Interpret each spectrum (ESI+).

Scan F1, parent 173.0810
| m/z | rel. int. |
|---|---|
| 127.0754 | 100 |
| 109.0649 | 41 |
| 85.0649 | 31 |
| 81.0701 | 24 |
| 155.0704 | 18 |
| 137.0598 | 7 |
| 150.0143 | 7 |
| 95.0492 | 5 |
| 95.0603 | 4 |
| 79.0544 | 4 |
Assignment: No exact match. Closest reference: 3-Methylglutaric acid, CC(CC(=O)O)CC(=O)O ([M+H]+ 147.0652), shifted by +26.0157 (+C2H2). Ion C8H13O4+, neutral C8H12O4. Reads as C2H2 more (two carbons and a double bond). The link is tentative. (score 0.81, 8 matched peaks). Retention time: 3.1 min.
Assigned peaks: 155.0704 = C8H11O3+ loss of H2O | 127.0754 = C7H11O2+ loss of CH2O2 | 109.0649 = C7H9O+ loss of CH2O2 + H2O | 95.0492 = C6H7O+ loss of C2H6O3 | 85.0649 = C5H9O+ loss of C3H4O3 | 81.0701 = C6H9+ loss of C2H4O4

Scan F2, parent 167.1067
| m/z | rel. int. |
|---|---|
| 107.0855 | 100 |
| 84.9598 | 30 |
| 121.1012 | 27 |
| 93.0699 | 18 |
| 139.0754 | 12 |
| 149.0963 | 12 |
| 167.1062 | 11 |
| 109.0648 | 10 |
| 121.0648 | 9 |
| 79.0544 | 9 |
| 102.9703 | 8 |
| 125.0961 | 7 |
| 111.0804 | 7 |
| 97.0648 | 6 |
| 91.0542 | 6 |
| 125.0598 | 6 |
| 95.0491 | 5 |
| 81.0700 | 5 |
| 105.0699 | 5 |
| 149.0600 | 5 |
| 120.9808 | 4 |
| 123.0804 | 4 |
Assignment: Composition C10H15O2+; not identified further. Retention time: 3.1 min.
Assigned peaks: 167.1062 = C10H15O2+ (precursor) | 149.0963 = C10H13O+ loss of H2O | 139.0754 = C8H11O2+ loss of C2H4 | 125.0961 = C8H13O+ loss of C2H2O | 125.0598 = C7H9O2+ loss of C3H6 | 123.0804 = C8H11O+ loss of C2H4O | 121.0648 = C8H9O+ loss of C2H6O | 111.0804 = C7H11O+ loss of C3H4O | 109.0648 = C7H9O+ loss of C3H6O | 107.0855 = C8H11+ loss of C2H4O2 | 105.0699 = C8H9+ loss of C2H6O2 | 97.0648 = C6H9O+ loss of C4H6O | 95.0491 = C6H7O+ loss of C4H8O | 93.0699 = C7H9+ loss of C3H6O2 | 91.0542 = C7H7+ loss of C3H8O2 | 81.0700 = C6H9+ loss of C4H6O2 | 79.0544 = C6H7+ loss of C4H8O2

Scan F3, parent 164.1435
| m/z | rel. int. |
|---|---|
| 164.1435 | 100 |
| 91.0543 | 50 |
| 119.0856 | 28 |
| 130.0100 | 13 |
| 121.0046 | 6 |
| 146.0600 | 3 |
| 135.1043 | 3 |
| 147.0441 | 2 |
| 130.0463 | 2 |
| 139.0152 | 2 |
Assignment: Composition C11H18N+; not identified further. Retention time: 3.3 min.
Assigned peaks: 164.1435 = C11H18N+ (precursor) | 119.0856 = C9H11+ loss of C2H7N | 91.0543 = C7H7+ loss of C4H11N

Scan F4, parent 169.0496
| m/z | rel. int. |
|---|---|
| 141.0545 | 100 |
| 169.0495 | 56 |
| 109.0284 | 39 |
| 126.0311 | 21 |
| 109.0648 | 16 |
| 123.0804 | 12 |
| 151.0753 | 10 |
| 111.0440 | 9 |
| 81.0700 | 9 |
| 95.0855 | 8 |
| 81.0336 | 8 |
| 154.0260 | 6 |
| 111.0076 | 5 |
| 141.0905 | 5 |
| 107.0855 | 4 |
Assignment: C8H9O4+; most likely C8H8O4 as [M+H]+. No structure assigned. Retention time: 3.3 min.
Chance of each structure for C8H8O4 [M+H]+: 2,6-Dimethoxyquinone, COC1=CC(=O)C=C(OC)C1=O 0.30 | 2,5-Dimethoxy-1,4-benzoquinone, COC1=CC(=O)C(OC)=CC1=O 0.17 | 4,5-dimethoxycyclohexa-3,5-diene-1,2-dione, COC1=CC(=O)C(=O)C=C1OC 0.09 | 3,5-dimethoxycyclohexa-3,5-diene-1,2-dione, COC1=CC(=O)C(=O)C(OC)=C1 0.05 | none of these 0.39
Assigned peaks: 169.0495 = C8H9O4+ (precursor) | 141.0545 = C7H9O3+ loss of CO | 126.0311 = C6H6O3+• | 111.0440 = C6H7O2+ loss of C2H2O2 | 111.0076 = C5H3O3+ loss of C3H6O | 109.0284 = C6H5O2+ loss of C2H4O2 | 81.0700 = C6H9+ loss of C2O4 | 81.0336 = C5H5O+ loss of C3H4O3

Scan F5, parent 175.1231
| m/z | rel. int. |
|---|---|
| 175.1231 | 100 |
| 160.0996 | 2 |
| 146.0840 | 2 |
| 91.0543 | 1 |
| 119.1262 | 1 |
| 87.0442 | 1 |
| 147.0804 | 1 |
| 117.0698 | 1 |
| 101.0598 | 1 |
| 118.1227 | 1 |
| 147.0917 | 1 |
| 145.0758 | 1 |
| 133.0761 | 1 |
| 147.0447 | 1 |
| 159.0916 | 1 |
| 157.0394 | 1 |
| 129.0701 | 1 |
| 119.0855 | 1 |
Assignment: C11H15N2+; most likely C11H14N2 as [M+H]+. No structure assigned. Retention time: 3.3 min.
Assigned peaks: 175.1231 = C11H15N2+ (precursor) | 160.0996 = C10H12N2+• | 159.0916 = C10H11N2+ loss of CH4 | 147.0917 = C9H11N2+ loss of C2H4 | 146.0840 = C9H10N2+• | 145.0758 = C9H9N2+ loss of C2H6 | 133.0761 = C8H9N2+ loss of C3H6 | 129.0701 = C10H9+ loss of CH6N2 | 119.0855 = C9H11+ loss of C2H4N2 | 117.0698 = C9H9+ loss of C2H6N2 | 91.0543 = C7H7+ loss of C4H8N2

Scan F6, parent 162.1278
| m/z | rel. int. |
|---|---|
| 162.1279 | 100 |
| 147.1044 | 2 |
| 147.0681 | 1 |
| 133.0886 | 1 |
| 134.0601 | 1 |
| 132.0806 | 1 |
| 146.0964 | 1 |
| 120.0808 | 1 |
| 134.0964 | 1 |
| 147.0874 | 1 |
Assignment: Composition C11H16N+; not identified further. Retention time: 3.3 min.
Chance of each structure for C11H15N [M+H]+: CCc1cncc2c1CCC2C (in silico) 0.10 | none of these 0.90
Assigned peaks: 162.1279 = C11H16N+ (precursor) | 147.1044 = C10H13N+• | 146.0964 = C10H12N+ loss of CH4 | 134.0964 = C9H12N+ loss of C2H4 | 132.0806 = C9H10N+ loss of C2H6 | 120.0808 = C8H10N+ loss of C3H6

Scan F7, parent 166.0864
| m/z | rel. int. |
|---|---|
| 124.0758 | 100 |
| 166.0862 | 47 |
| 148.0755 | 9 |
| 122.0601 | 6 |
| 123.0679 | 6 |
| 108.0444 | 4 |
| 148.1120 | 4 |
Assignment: Composition C9H12NO2+; not identified further. Retention time: 3.4 min.
Assigned peaks: 166.0862 = C9H12NO2+ (precursor) | 148.0755 = C9H10NO+ loss of H2O | 124.0758 = C7H10NO+ loss of C2H2O | 122.0601 = C7H8NO+ loss of C2H4O | 108.0444 = C6H6NO+ loss of C3H6O

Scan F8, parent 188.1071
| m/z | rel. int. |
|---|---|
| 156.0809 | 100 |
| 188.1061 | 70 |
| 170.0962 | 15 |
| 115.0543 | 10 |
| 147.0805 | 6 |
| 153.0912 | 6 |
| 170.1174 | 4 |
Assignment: Composition C12H14NO+; not identified further. Retention time: 3.4 min.
Assigned peaks: 188.1061 = C12H14NO+ (precursor) | 170.0962 = C12H12N+ loss of H2O | 156.0809 = C11H10N+ loss of CH4O | 147.0805 = C10H11O+ loss of C2H3N | 115.0543 = C9H7+ loss of C3H7NO

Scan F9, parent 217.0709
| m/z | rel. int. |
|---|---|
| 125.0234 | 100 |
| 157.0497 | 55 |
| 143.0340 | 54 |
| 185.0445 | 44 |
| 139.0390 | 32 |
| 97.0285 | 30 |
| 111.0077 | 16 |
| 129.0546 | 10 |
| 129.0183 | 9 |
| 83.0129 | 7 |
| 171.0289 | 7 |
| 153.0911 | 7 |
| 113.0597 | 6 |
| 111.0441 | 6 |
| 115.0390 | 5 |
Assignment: C9H13O6+; most likely C9H12O6 as [M+H]+. No structure assigned. Retention time: 3.4 min.
Assigned peaks: 185.0445 = C8H9O5+ loss of CH4O | 171.0289 = C7H7O5+ loss of C2H6O | 157.0497 = C7H9O4+ loss of C2H4O2 | 143.0340 = C6H7O4+ loss of C3H6O2 | 139.0390 = C7H7O3+ loss of C2H6O3 | 129.0546 = C6H9O3+ loss of C3H4O3 | 129.0183 = C5H5O4+ loss of C4H8O2 | 125.0234 = C6H5O3+ loss of C3H8O3 | 115.0390 = C5H7O3+ | 113.0597 = C6H9O2+ | 111.0441 = C6H7O2+ | 111.0077 = C5H3O3+ | 97.0285 = C5H5O2+ | 83.0129 = C4H3O2+

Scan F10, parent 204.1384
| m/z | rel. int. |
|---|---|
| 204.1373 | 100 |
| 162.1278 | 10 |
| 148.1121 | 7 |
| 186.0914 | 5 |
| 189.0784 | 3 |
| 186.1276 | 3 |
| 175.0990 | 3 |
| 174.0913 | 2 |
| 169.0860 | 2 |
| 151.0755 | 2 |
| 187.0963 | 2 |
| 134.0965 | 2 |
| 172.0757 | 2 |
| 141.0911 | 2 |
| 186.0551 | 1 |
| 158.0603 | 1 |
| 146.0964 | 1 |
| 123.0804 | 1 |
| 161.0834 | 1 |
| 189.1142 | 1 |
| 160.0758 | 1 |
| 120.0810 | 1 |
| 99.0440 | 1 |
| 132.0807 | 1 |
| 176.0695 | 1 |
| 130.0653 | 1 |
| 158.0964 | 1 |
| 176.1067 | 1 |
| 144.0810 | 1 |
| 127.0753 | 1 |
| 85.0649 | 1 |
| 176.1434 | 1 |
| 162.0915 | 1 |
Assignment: Composition C13H18NO+; not identified further. Retention time: 3.5 min.
Assigned peaks: 204.1373 = C13H18NO+ (precursor) | 186.1276 = C13H16N+ loss of H2O | 176.1434 = C12H18N+ loss of CO | 176.1067 = C11H14NO+ loss of C2H4 | 175.0990 = C11H13NO+• | 174.0913 = C11H12NO+ loss of C2H6 | 162.1278 = C11H16N+ loss of C2H2O | 162.0915 = C10H12NO+ loss of C3H6 | 160.0758 = C10H10NO+ loss of C3H8 | 158.0964 = C11H12N+ loss of C2H6O | 148.1121 = C10H14N+ loss of C3H4O | 146.0964 = C10H12N+ loss of C3H6O | 144.0810 = C10H10N+ loss of C3H8O | 134.0965 = C9H12N+ loss of C4H6O | 132.0807 = C9H10N+ loss of C4H8O | 130.0653 = C9H8N+ loss of C4H10O | 123.0804 = C8H11O+ loss of C5H7N | 120.0810 = C8H10N+ loss of C5H8O | 85.0649 = C5H9O+

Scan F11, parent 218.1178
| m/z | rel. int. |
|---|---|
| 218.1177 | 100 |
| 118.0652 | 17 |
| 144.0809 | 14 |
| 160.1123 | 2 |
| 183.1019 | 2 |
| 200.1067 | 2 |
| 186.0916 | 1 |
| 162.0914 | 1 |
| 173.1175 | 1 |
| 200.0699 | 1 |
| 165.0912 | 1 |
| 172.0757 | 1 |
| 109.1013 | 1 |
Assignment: C13H16NO2+; most likely C13H15NO2 as [M+H]+. No structure assigned. Retention time: 3.6 min.
Assigned peaks: 218.1177 = C13H16NO2+ (precursor) | 200.1067 = C13H14NO+ loss of H2O | 186.0916 = C12H12NO+ loss of CH4O | 172.0757 = C11H10NO+ loss of C2H6O | 165.0912 = C10H13O2+ loss of C3H3N | 162.0914 = C10H12NO+ loss of C3H4O | 160.1123 = C11H14N+ loss of C2H2O2 | 144.0809 = C10H10N+ loss of C3H6O2 | 118.0652 = C8H8N+ | 109.1013 = C8H13+

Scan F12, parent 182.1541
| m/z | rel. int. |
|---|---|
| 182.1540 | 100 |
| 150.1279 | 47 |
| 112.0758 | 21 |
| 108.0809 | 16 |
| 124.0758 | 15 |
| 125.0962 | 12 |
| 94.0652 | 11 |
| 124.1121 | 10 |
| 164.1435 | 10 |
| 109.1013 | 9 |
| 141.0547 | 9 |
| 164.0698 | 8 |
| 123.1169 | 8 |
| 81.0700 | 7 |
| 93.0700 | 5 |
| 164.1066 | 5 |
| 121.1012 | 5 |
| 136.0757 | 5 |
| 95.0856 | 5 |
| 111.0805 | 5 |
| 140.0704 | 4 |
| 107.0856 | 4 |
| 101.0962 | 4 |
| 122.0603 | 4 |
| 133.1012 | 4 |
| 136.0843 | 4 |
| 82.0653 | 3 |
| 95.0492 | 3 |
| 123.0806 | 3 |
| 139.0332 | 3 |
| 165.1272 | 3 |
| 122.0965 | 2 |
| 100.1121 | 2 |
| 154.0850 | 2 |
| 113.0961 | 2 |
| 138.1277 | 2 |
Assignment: Composition C11H20NO+; not identified further. Retention time: 3.6 min.
Assigned peaks: 182.1540 = C11H20NO+ (precursor) | 165.1272 = C11H17O+ loss of NH3 | 164.1435 = C11H18N+ loss of H2O | 150.1279 = C10H16N+ loss of CH4O | 138.1277 = C9H16N+ loss of C2H4O | 133.1012 = C10H13+ loss of CH7NO | 125.0962 = C8H13O+ loss of C3H7N | 124.1121 = C8H14N+ loss of C3H6O | 124.0758 = C7H10NO+ loss of C4H10 | 123.1169 = C9H15+ loss of C2H5NO | 123.0806 = C8H11O+ loss of C3H9N | 122.0965 = C8H12N+ loss of C3H8O | 113.0961 = C7H13O+ loss of C4H7N | 112.0758 = C6H10NO+ loss of C5H10 | 111.0805 = C7H11O+ loss of C4H9N | 109.1013 = C8H13+ loss of C3H7NO | 108.0809 = C7H10N+ loss of C4H10O | 107.0856 = C8H11+ loss of C3H9NO | 101.0962 = C6H13O+ loss of C5H7N | 100.1121 = C6H14N+ loss of C5H6O | 95.0856 = C7H11+ loss of C4H9NO | 95.0492 = C6H7O+ loss of C5H13N | 94.0652 = C6H8N+ loss of C5H12O | 93.0700 = C7H9+ loss of C4H11NO | 82.0653 = C5H8N+ | 81.0700 = C6H9+

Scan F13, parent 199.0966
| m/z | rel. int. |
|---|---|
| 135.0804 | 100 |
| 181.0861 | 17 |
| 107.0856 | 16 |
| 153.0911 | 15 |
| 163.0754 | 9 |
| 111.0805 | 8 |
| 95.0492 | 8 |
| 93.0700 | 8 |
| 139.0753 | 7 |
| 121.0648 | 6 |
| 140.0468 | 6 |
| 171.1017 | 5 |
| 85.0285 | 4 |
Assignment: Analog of Hydroxyphenyllactic acid (O=C(O)C(O)Cc1ccc(O)cc1); mass difference +16.0313, +CH4. Ion C10H15O4+, neutral C10H14O4. Treat the relationship as a lead only. Retention time: 3.8 min.
Assigned peaks: 181.0861 = C10H13O3+ loss of H2O | 163.0754 = C10H11O2+ loss of 2 H2O | 153.0911 = C9H13O2+ loss of CH2O2 | 139.0753 = C8H11O2+ loss of C2H4O2 | 135.0804 = C9H11O+ loss of CH2O2 + H2O | 121.0648 = C8H9O+ loss of C2H6O3 | 111.0805 = C7H11O+ loss of C3H4O3 | 107.0856 = C8H11+ loss of C2H4O4 | 95.0492 = C6H7O+ | 93.0700 = C7H9+ | 85.0285 = C4H5O2+

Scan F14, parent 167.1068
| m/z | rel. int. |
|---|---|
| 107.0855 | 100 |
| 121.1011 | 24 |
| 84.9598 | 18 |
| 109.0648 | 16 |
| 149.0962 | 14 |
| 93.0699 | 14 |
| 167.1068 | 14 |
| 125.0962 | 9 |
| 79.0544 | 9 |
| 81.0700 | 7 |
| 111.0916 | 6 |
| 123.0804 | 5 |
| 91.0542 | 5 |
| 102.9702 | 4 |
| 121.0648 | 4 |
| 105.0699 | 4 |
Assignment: Composition C10H15O2+; not identified further. Retention time: 3.8 min.
Assigned peaks: 167.1068 = C10H15O2+ (precursor) | 149.0962 = C10H13O+ loss of H2O | 125.0962 = C8H13O+ loss of C2H2O | 123.0804 = C8H11O+ loss of C2H4O | 121.0648 = C8H9O+ loss of C2H6O | 109.0648 = C7H9O+ loss of C3H6O | 107.0855 = C8H11+ loss of C2H4O2 | 105.0699 = C8H9+ loss of C2H6O2 | 93.0699 = C7H9+ loss of C3H6O2 | 91.0542 = C7H7+ loss of C3H8O2 | 81.0700 = C6H9+ loss of C4H6O2 | 79.0544 = C6H7+ loss of C4H8O2

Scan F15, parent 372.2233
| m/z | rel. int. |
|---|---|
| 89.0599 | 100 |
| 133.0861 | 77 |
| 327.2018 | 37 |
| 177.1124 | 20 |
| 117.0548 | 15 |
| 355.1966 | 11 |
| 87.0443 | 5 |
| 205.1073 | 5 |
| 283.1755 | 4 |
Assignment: C15H34NO9+; most likely C15H30O9 as [M+NH4]+. No structure assigned. Class: Carboxylic acids and derivatives. Retention time: 4.0 min.
Chance of each structure for C15H30O9 [M+NH4]+: O=C(O)CCOCCOCCOCCOCCOCCOCCO 0.43 | COC(=O)COCCOCCOCCOCCOCCOCCO 0.09 | none of these 0.48
Assigned peaks: 355.1966 = C15H31O9+ loss of NH3 | 327.2018 = C14H31O8+ loss of CH3NO | 283.1755 = C12H27O7+ loss of C3H7NO2 | 177.1124 = C8H17O4+ | 133.0861 = C6H13O3+ | 117.0548 = C5H9O3+ | 89.0599 = C4H9O2+ | 87.0443 = C4H7O2+

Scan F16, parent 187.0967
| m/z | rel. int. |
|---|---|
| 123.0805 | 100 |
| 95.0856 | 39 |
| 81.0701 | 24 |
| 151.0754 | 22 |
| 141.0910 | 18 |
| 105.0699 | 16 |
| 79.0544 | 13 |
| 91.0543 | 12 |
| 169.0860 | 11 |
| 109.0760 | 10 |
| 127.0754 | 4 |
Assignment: C9H15O4+; most likely C9H14O4 as [M+H]+. No structure assigned. Retention time: 4.0 min.
Assigned peaks: 169.0860 = C9H13O3+ loss of H2O | 151.0754 = C9H11O2+ loss of 2 H2O | 141.0910 = C8H13O2+ loss of CH2O2 | 127.0754 = C7H11O2+ loss of C2H4O2 | 123.0805 = C8H11O+ loss of CH2O2 + H2O | 105.0699 = C8H9+ loss of CH6O4 | 95.0856 = C7H11+ loss of C2H4O4 | 91.0543 = C7H7+ loss of C2H8O4 | 81.0701 = C6H9+ | 79.0544 = C6H7+

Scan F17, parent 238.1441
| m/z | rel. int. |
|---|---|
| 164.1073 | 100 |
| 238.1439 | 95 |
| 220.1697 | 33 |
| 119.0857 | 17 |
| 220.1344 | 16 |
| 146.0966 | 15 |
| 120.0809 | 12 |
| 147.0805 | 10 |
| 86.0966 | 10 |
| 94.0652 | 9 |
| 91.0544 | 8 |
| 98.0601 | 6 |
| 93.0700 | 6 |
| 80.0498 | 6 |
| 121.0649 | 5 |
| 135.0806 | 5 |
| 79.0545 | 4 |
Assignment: Composition C13H20NO3+; not identified further. Retention time: 4.1 min.
Assigned peaks: 238.1439 = C13H20NO3+ (precursor) | 220.1344 = C13H18NO2+ loss of H2O | 164.1073 = C10H14NO+ loss of C3H6O2 | 147.0805 = C10H11O+ loss of C3H9NO2 | 146.0966 = C10H12N+ loss of C3H8O3 | 135.0806 = C9H11O+ | 121.0649 = C8H9O+ | 120.0809 = C8H10N+ | 119.0857 = C9H11+ | 98.0601 = C5H8NO+ | 94.0652 = C6H8N+ | 93.0700 = C7H9+ | 91.0544 = C7H7+ | 86.0966 = C5H12N+ | 80.0498 = C5H6N+ | 79.0545 = C6H7+

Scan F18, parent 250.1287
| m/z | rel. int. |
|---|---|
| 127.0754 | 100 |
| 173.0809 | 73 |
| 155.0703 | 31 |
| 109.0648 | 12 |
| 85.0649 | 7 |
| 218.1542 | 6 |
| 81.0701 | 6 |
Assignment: C10H20NO6+; most likely C10H16O6 as [M+NH4]+. No structure assigned. Class: Carboxylic acids and derivatives. Retention time: 4.2 min.
Chance of each structure for C10H16O6 [M+NH4]+: 4-acetyloxyoctanedioic acid, CC(=O)OC(CCCC(=O)O)CCC(=O)O 0.10 | none of these 0.90
Assigned peaks: 173.0809 = C8H13O4+ loss of C2H7NO2 | 155.0703 = C8H11O3+ loss of C2H9NO3 | 127.0754 = C7H11O2+ | 109.0648 = C7H9O+ | 85.0649 = C5H9O+ | 81.0701 = C6H9+

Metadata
Source given for the study: environmental samples
Acquired on: Q Exactive
Preparation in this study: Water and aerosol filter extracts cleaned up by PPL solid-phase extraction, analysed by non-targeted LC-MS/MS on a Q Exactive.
Material: aerosol filter extract
Data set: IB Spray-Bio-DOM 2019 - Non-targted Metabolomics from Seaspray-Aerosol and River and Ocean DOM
